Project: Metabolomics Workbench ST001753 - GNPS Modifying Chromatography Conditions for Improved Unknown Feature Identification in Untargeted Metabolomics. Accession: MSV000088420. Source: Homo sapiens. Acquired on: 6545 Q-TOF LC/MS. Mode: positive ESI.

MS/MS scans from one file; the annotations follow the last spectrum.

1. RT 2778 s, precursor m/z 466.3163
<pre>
- (431.2946; 4)
- (430.2948; 22) C26H40NO4+ (loss of 2 H2O)
- (413.2853; 16)
- (412.2821; 100) C26H38NO3+ (loss of 3 H2O)
- (355.2647; 7)
- (338.2547; 11)
- (337.2512; 68) C24H33O+
- (319.2402; 28) C24H31+
- (309.2550; 4)
- (302.1713; 3)
- (295.2061; 3)
- (265.1886; 3)
- (255.1744; 5)
- (243.1736; 3)
- (241.1569; 7)
- (237.1623; 4)
- (227.1783; 3) C17H23+
- (227.1401; 9)
- (213.1601; 7)
- (211.1465; 6)
- (209.1317; 16) C16H17+
- (199.1470; 4) C15H19+
- (171.1141; 4)
- (159.1180; 7)
- (158.0807; 5) C7H12NO3+
- (105.0695; 4)
- (85.0650; 3)
- (76.0395; 14) C2H6NO2+
</pre>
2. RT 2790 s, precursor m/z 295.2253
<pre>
- (295.2246; 24) precursor
- (277.2154; 52) C18H29O2+ (loss of H2O)
- (171.1011; 22) C9H15O3+
- (165.1252; 24)
- (153.1260; 23) C10H17O+
- (149.0970; 25) C10H13O+
- (145.1008; 33) C11H13+
- (137.0966; 42) C9H13O+
- (121.1009; 44) C9H13+
- (119.0841; 20) C9H11+
- (109.1001; 72) C8H13+
- (107.0851; 30) C8H11+
- (105.0702; 25) C8H9+
- (99.0809; 22) C6H11O+
- (97.0998; 64) C7H13+
- (97.0659; 30)
- (95.0863; 37) C7H11+
- (93.0690; 74) C7H9+
- (83.0851; 29) C6H11+
- (81.0714; 38)
- (71.0849; 36) C5H11+
- (69.0714; 56)
- (67.0542; 66) C5H7+
- (55.0548; 100) C4H7+
- (55.0181; 33) C3H3O+
- (45.0350; 20)
- (43.0552; 21) C3H7+
- (43.0181; 20) C2H3O+
</pre>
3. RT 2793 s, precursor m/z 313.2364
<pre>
- (295.2246; 23) C18H31O3+ (loss of H2O)
- (277.2172; 32) C18H29O2+ (loss of 2 H2O)
- (271.1496; 27)
- (230.0649; 17)
- (229.0487; 35)
- (165.1241; 22)
- (161.1322; 18) C12H17+
- (147.1164; 52) C11H15+
- (141.1264; 38) C9H17O+
- (135.1137; 35)
- (121.1004; 41) C9H13+
- (119.0834; 20)
- (113.0961; 74) C7H13O+
- (111.0804; 17) C7H11O+
- (99.0800; 55) C6H11O+
- (97.1018; 33) C7H13+
- (95.0856; 39) C7H11+
- (93.0701; 22) C7H9+
- (85.1007; 62) C6H13+
- (85.0657; 18) C5H9O+
- (83.0857; 29) C6H11+
- (81.0691; 23) C6H9+
- (69.0703; 79) C5H9+
- (67.0548; 28) C5H7+
- (57.0697; 42) C4H9+
- (57.0334; 37) C3H5O+
- (55.0552; 48) C4H7+
- (43.0549; 100) C3H7+
</pre>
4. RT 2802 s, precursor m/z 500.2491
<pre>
- (426.2520; 2)
- (372.1942; 2)
- (340.0073; 2)
- (324.1537; 3)
- (308.1913; 3)
- (307.1906; 8) C18H27O4+
- (291.0858; 10)
- (290.1796; 9)
- (289.1780; 100) C18H25O3+
- (271.1685; 5) C18H23O2+
- (217.0824; 3)
- (193.0838; 2)
- (192.1078; 2)
- (191.1057; 30) C12H15O2+
- (175.0760; 14) C11H11O2+
- (164.0784; 2)
- (163.0758; 26) C10H11O2+
- (152.0790; 3)
- (151.1095; 6)
- (151.0745; 55) C9H11O2+
- (141.0173; 21) C6H5O4+
- (139.1104; 6) C9H15O+
- (139.0694; 2)
- (127.1119; 6) C8H15O+
- (113.0217; 3)
- (110.9716; 3)
- (95.0106; 2)
- (74.0964; 2)
</pre>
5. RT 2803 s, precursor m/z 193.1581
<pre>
- (193.1586; 35) precursor
- (175.1265; 15)
- (151.0731; 10)
- (149.0575; 14)
- (135.1163; 14) C10H15+ (loss of C3H6O)
- (135.0806; 12) C9H11O+ (loss of C4H10)
- (133.0979; 31)
- (123.0802; 41) C8H11O+ (loss of C5H10)
- (121.1010; 24) C9H13+ (loss of C4H8O)
- (120.9715; 12)
- (118.9194; 14)
- (107.0852; 55) C8H11+ (loss of C5H10O)
- (106.0415; 19)
- (105.0713; 52)
- (97.0289; 22)
- (95.0856; 100) C7H11+ (loss of C6H10O)
- (95.0494; 32) C6H7O+ (loss of C7H14)
- (93.0673; 22)
- (91.0540; 20) C7H7+
- (81.0700; 47) C6H9+
- (72.9364; 24)
- (69.0695; 37) C5H9+
- (67.0542; 76) C5H7+
- (57.0690; 49) C4H9+
- (56.0589; 30)
- (55.0545; 47) C4H7+
- (43.0544; 43) C3H7+
- (41.0388; 38) C3H5+
</pre>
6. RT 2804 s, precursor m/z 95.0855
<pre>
- (95.0866; 23)
- (93.0700; 4)
- (91.0525; 9)
- (80.0609; 7)
- (79.0522; 12)
- (77.0377; 7)
- (67.0551; 100) C5H7+ (loss of C2H4)
- (65.0407; 16)
- (64.9989; 7)
- (62.9822; 24)
- (55.0547; 89) C4H7+ (loss of C3H4)
- (53.0381; 12) C4H5+ (loss of C3H6)
- (51.0225; 9) C4H3+ (loss of C3H8)
- (46.9872; 10)
- (44.9921; 9)
- (43.0551; 20) C3H7+ (loss of C4H4)
- (41.0390; 27) C3H5+ (loss of C4H6)
</pre>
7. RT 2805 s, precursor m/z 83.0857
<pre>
- (83.0853; 6) precursor
- (55.0548; 100) C4H7+ (loss of C2H4)
- (54.9474; 45)
- (53.9400; 41)
- (42.0343; 15)
- (41.0394; 35) C3H5+ (loss of C3H6)
</pre>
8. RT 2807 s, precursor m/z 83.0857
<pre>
- (67.0308; 7)
- (56.0481; 2)
- (55.0544; 100) C4H7+ (loss of C2H4)
- (54.9755; 2)
- (54.9477; 28)
- (53.9394; 29)
- (53.0393; 30) C4H5+ (loss of C2H6)
- (43.0551; 7) C3H7+ (loss of C3H4)
- (42.0340; 10)
- (41.0392; 55) C3H5+ (loss of C3H6)
</pre>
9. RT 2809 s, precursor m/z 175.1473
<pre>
- (175.1455; 8)
- (160.0876; 13)
- (157.0973; 15)
- (142.0774; 30)
- (133.1009; 75) C10H13+ (loss of C3H6)
- (133.0660; 5)
- (119.0845; 100) C9H11+ (loss of C4H8)
- (117.0696; 23) C9H9+ (loss of C4H10)
- (114.9470; 7)
- (109.1029; 27)
- (107.0851; 18) C8H11+ (loss of C5H8)
- (105.0687; 78) C8H9+ (loss of C5H10)
- (100.9325; 6)
- (100.1096; 25)
- (97.0997; 15) C7H13+ (loss of C6H6)
- (96.9384; 17)
- (95.0856; 54) C7H11+ (loss of C6H8)
- (93.0688; 6) C7H9+ (loss of C6H10)
- (92.0534; 8)
- (91.0537; 47) C7H7+ (loss of C6H12)
- (81.0685; 18) C6H9+ (loss of C7H10)
- (79.0545; 31) C6H7+ (loss of C7H12)
- (77.0391; 52) C6H5+ (loss of C7H14)
- (69.9666; 6)
- (60.9571; 6)
- (56.9424; 9)
- (55.0542; 22) C4H7+
- (41.0397; 15) C3H5+
</pre>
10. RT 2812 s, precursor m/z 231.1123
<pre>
- (231.1113; 53) precursor
- (203.1167; 100) C12H15N2O+ (loss of CO)
- (190.0844; 18) C11H12NO2+ (loss of C2H3N)
- (189.1005; 32) C11H13N2O+ (loss of C2H2O)
- (188.0938; 17) C11H12N2O+•
- (185.1048; 8)
- (173.0700; 10) C10H9N2O+ (loss of C3H6O)
- (171.0783; 10)
- (165.1660; 5)
- (162.0915; 5) C10H12NO+ (loss of C3H3NO)
- (161.1059; 93) C10H13N2+ (loss of C3H2O2)
- (160.0989; 19) C10H12N2+•
- (159.0926; 10) C10H11N2+ (loss of C3H4O2)
- (156.8854; 7)
- (148.0751; 12) C9H10NO+ (loss of C4H5NO)
- (147.0754; 4)
- (146.0823; 18) C9H10N2+•
- (144.0799; 14) C10H10N+ (loss of C3H5NO2)
- (134.0936; 6)
- (127.0519; 5)
- (121.0609; 6)
- (119.0849; 6) C9H11+
- (118.0657; 7) C8H8N+
- (112.8990; 10)
- (107.0497; 4) C7H7O+
- (84.9601; 22)
- (69.0309; 5)
- (43.0186; 36) C2H3O+
</pre>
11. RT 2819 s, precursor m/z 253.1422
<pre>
- (235.1304; 36)
- (199.1088; 27)
- (193.1196; 31)
- (189.1262; 65) C13H17O+ (loss of CH2O2 + H2O)
- (175.1097; 58)
- (171.1154; 22) C13H15+ (loss of CH6O4)
- (163.1112; 41) C11H15O+ (loss of C3H6O3)
- (157.1004; 51) C12H13+ (loss of C2H8O4)
- (147.1151; 36)
- (147.0777; 19)
- (143.0830; 18)
- (139.0748; 21) C8H11O2+
- (135.1154; 17) C10H15+
- (133.1005; 33) C10H13+
- (121.0639; 100) C8H9O+
- (119.0846; 24) C9H11+
- (109.0634; 48) C7H9O+
- (107.0842; 26) C8H11+
- (105.0690; 45) C8H9+
- (99.0433; 26) C5H7O2+
- (93.0692; 45) C7H9+
- (85.0646; 19) C5H9O+
- (83.0485; 17) C5H7O+
- (81.0689; 92) C6H9+
- (79.0535; 54) C6H7+
- (71.0486; 19) C4H7O+
- (55.0534; 28) C4H7+
- (55.0184; 29) C3H3O+
</pre>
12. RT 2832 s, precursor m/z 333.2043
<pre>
- (333.2035; 56) precursor
- (297.1842; 21) C20H25O2+ (loss of 2 H2O)
- (287.1987; 18) C19H27O2+ (loss of CH2O2)
- (286.1248; 6)
- (283.1070; 10)
- (274.9630; 6)
- (269.1872; 23)
- (251.1769; 14) C19H23+ (loss of CH6O4)
- (241.0978; 7)
- (239.0826; 6)
- (225.1656; 8)
- (211.1496; 6)
- (195.1134; 8)
- (191.1029; 8)
- (187.1453; 9)
- (159.1181; 10)
- (155.0709; 7) C8H11O3+
- (143.0842; 6) C11H11+
- (138.0967; 6)
- (137.0944; 8)
- (123.0772; 7)
- (109.0647; 80) C7H9O+
- (100.9911; 8)
- (97.0651; 100) C6H9O+
- (81.0694; 7) C6H9+
- (73.0657; 5) C4H9O+
- (68.0615; 6)
- (43.0186; 7) C2H3O+
</pre>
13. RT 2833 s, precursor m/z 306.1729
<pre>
- (306.1765; 10)
- (263.1069; 4)
- (260.1636; 4)
- (193.0857; 4)
- (188.9334; 6)
- (178.0215; 3)
- (177.0192; 40)
- (165.8742; 4)
- (151.0721; 3)
- (149.1330; 4)
- (148.0431; 8) C5H10NO2S+
- (137.0922; 7)
- (136.0744; 7) C8H10NO+
- (130.0298; 8)
- (115.0231; 5)
- (111.1135; 5)
- (106.0032; 6)
- (104.9999; 100) C3H5O2S+
- (98.9733; 3)
- (89.0065; 4)
- (88.0391; 4) C3H6NO2+
- (76.0216; 6) C2H6NS+
- (73.0283; 5) C3H5O2+
- (71.0863; 100) C5H11+
- (69.0713; 22)
- (57.0703; 47) C4H9+
- (55.0545; 3)
- (43.0555; 11)
</pre>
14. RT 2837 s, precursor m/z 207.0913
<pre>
- (207.0903; 100) precursor
- (205.0737; 36)
- (192.0676; 31) C13H8N2+•
- (191.0719; 40) C14H9N+•
- (190.0636; 42) C14H8N+ (loss of NH3)
- (180.0797; 98) C13H10N+ (loss of HCN)
- (179.0726; 5)
- (178.0647; 15) C13H8N+ (loss of CH3N)
- (175.0424; 4)
- (165.1229; 8)
- (165.0707; 5) C13H9+ (loss of CH2N2)
- (163.0543; 7) C13H7+ (loss of CH4N2)
- (153.0703; 14) C12H9+ (loss of C2H2N2)
- (152.0614; 16) C12H8+•
- (151.0698; 6)
- (151.0499; 5)
- (147.1179; 5)
- (133.1030; 12)
- (130.9149; 4)
- (121.0522; 5)
- (109.0637; 6)
- (95.0849; 5)
- (93.0684; 6)
- (83.0477; 4)
- (80.0489; 6) C5H6N+
- (79.0548; 11) C6H7+
- (77.0379; 7) C6H5+
- (43.0548; 6)
</pre>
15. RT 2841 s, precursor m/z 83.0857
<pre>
- (68.0354; 12)
- (56.0495; 9)
- (55.9336; 4)
- (55.0817; 3)
- (55.0545; 100) C4H7+ (loss of C2H4)
- (54.9475; 18)
- (53.9393; 10)
- (53.0384; 2)
- (43.0550; 4)
- (43.0422; 6)
- (42.0328; 3)
- (41.0390; 45) C3H5+ (loss of C3H6)
- (40.0329; 7)
</pre>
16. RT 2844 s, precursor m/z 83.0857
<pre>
- (68.0438; 14)
- (55.0549; 100) C4H7+ (loss of C2H4)
- (54.9478; 25)
- (53.9389; 31)
- (53.0395; 9) C4H5+ (loss of C2H6)
- (43.0538; 10) C3H7+ (loss of C3H4)
- (42.0347; 7)
- (41.0382; 26) C3H5+ (loss of C3H6)
</pre>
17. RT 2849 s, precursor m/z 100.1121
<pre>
- (100.1114; 15) precursor
- (83.0818; 2)
- (81.9359; 3)
- (72.9368; 77)
- (72.0806; 26) C4H10N+ (loss of C2H4)
- (71.9289; 71)
- (70.0631; 3)
- (69.0338; 6)
- (58.0645; 3)
- (58.0291; 24)
- (56.0486; 6) C3H6N+ (loss of C3H8)
- (55.9347; 33)
- (55.0546; 93) C4H7+ (loss of C2H7N)
- (54.9380; 3)
- (53.9386; 2)
- (53.0396; 8) C4H5+ (loss of C2H9N)
- (44.0500; 100) C2H6N+ (loss of C4H8)
- (44.0218; 5)
- (43.0283; 1)
- (43.0186; 3)
- (42.0341; 5) C2H4N+ (loss of C4H10)
- (41.0391; 7) C3H5+ (loss of C3H9N)
- (40.0060; 1)
</pre>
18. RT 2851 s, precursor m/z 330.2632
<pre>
- (330.2628; 22) precursor
- (313.1333; 2)
- (299.1365; 12)
- (295.1035; 1)
- (289.1272; 1)
- (285.1826; 2)
- (284.1129; 2)
- (283.1071; 2)
- (271.1875; 7)
- (255.1411; 1)
- (240.1021; 2)
- (239.1166; 4)
- (235.0751; 1)
- (225.0984; 2)
- (198.0886; 1)
- (187.1669; 3)
- (151.1469; 2)
- (144.1020; 3)
- (125.0947; 1)
- (123.1160; 1)
- (123.0797; 1)
- (112.0737; 1)
- (107.0843; 2)
- (99.0443; 2)
- (95.0849; 6) C7H11+
- (85.0284; 100) C4H5O2+
- (81.0691; 3)
- (60.0813; 19) C3H10N+
</pre>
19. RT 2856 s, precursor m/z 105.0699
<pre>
- (105.0694; 13) precursor
- (103.0533; 15)
- (90.0457; 1)
- (79.0533; 33) C6H7+ (loss of C2H2)
- (77.0378; 100) C6H5+ (loss of C2H4)
- (65.0377; 6) C5H5+ (loss of C3H4)
- (60.9864; 1)
- (59.9294; 3)
- (55.9330; 2)
- (53.0369; 1)
- (51.0226; 37) C4H3+ (loss of C4H6)
- (41.0378; 2)
</pre>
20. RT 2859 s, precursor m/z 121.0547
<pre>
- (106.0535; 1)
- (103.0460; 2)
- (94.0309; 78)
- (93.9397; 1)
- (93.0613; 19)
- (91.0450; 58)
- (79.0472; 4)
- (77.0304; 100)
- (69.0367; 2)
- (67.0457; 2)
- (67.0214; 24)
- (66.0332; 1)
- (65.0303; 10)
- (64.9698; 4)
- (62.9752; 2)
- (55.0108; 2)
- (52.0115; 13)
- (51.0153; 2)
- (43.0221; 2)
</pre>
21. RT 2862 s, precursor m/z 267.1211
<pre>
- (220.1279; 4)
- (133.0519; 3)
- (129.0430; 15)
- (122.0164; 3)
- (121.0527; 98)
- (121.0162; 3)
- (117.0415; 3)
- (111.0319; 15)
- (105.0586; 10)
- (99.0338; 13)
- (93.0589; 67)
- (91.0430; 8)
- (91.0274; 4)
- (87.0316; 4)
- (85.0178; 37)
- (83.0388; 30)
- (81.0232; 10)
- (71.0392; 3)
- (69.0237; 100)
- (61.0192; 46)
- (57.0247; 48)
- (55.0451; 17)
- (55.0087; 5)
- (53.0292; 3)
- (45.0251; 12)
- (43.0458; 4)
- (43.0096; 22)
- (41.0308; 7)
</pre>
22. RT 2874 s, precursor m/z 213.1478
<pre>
- (171.0894; 8)
- (133.1000; 16) C10H13+ (loss of C2H8O3)
- (121.1020; 27) C9H13+ (loss of C3H8O3)
- (117.0701; 9) C9H9+ (loss of C3H12O3)
- (115.0741; 14) C6H11O2+ (loss of C6H10O)
- (111.0801; 19) C7H11O+
- (109.0996; 12)
- (107.0849; 39) C8H11+
- (97.0635; 30) C6H9O+
- (95.0852; 22) C7H11+
- (93.0700; 59) C7H9+
- (91.0523; 8)
- (83.9283; 6)
- (83.0858; 50) C6H11+
- (83.0495; 19) C5H7O+
- (81.0700; 59) C6H9+
- (79.0539; 12) C6H7+
- (71.0853; 24) C5H11+
- (70.0721; 8)
- (69.0701; 100) C5H9+
- (67.0540; 48) C5H7+
- (57.0321; 7)
- (55.0547; 71) C4H7+
- (55.0177; 12) C3H3O+
- (50.0149; 10) C4H2+•
- (43.0548; 49) C3H7+
- (43.0175; 9) C2H3O+
- (41.0398; 15)
</pre>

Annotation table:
1 (466.3163): [M+H]+ of C26H43NO6. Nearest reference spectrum glycocholic acid, CC(CCC(=O)NCC(=O)O)C1CCC2C3C(O)CC4CC(O)CCC4(C)C3CC(O)C12C; the fit is partial, so an isomer is as likely. (Lipids and lipid-like molecules / Steroids and steroid derivatives)
2 (295.2253): Composition C18H31O3+; not identified further. Estimated probability 0.99.
3 (313.2364): Composition C18H33O4+; not identified further. Estimated probability 0.99.
4 (500.2491): Likely formula C24H34O10 ([M+NH4]+, ion C24H38NO10+).
5 (193.1581): Likely formula C13H20O ([M+H]+, ion C13H21O+).
6 (95.0855): Composition C7H11+; not identified further.
7 (83.0857): Composition C6H11+; not identified further.
8 (83.0857): Composition C6H11+; not identified further. Estimated probability 0.94.
9 (175.1473): Composition C13H19+; not identified further.
10 (231.1123): Composition C13H15N2O2+; not identified further.
11 (253.1422): Composition C14H21O4+; not identified further.
12 (333.2043): Likely formula C20H28O4 ([M+H]+, ion C20H29O4+). Likely class: Steroids and steroid derivatives.
Chance of each structure for C20H28O4 [M+H]+: CC12CCC(=O)C=C1CCC1C2CCC2(C)C1CCC2(O)C(=O)O, p=0.45; CC12CCC(=O)C=C1CCC1C2C(C(=O)O)CC2(C)C(O)CCC12, p=0.05; CC12CCC(=O)C=C1CCC1C2CCC2(C)C(C(=O)O)CCC12O, p=0.03; other, p=0.47
13 (306.1729): Composition C14H28NO4S+; not identified further. Likely class: Carboxylic acids and derivatives. Estimated probability 1.00.
14 (207.0913): Likely formula C14H10N2 ([M+H]+, ion C14H11N2+). Estimated probability 0.87.
15 (83.0857): Composition C6H11+; not identified further.
16 (83.0857): Composition C6H11+; not identified further. Estimated probability 0.94.
17 (100.1121): Likely formula C6H13N ([M+H]+, ion C6H14N+).
Chance of each structure for C6H13N [M+H]+: CC1CCCCN1, p=0.23; 4-Methylpiperidine, CC1CCNCC1, p=0.06; Hexamethyleneimine, C1CCCNCC1, p=0.05; Cyclohexylamine, NC1CCCCC1, p=0.05; other, p=0.61
18 (330.2632): Level 3: CAR 11:0 | C18H35NO4 | [M+H]+. Branching and the place of the chain on the backbone are not determined.
19 (105.0699): Composition C8H9+; not identified further.
20 (121.0547): No annotation.
21 (267.1211): Not annotated.
22 (213.1478): Composition C12H21O3+; not identified further.
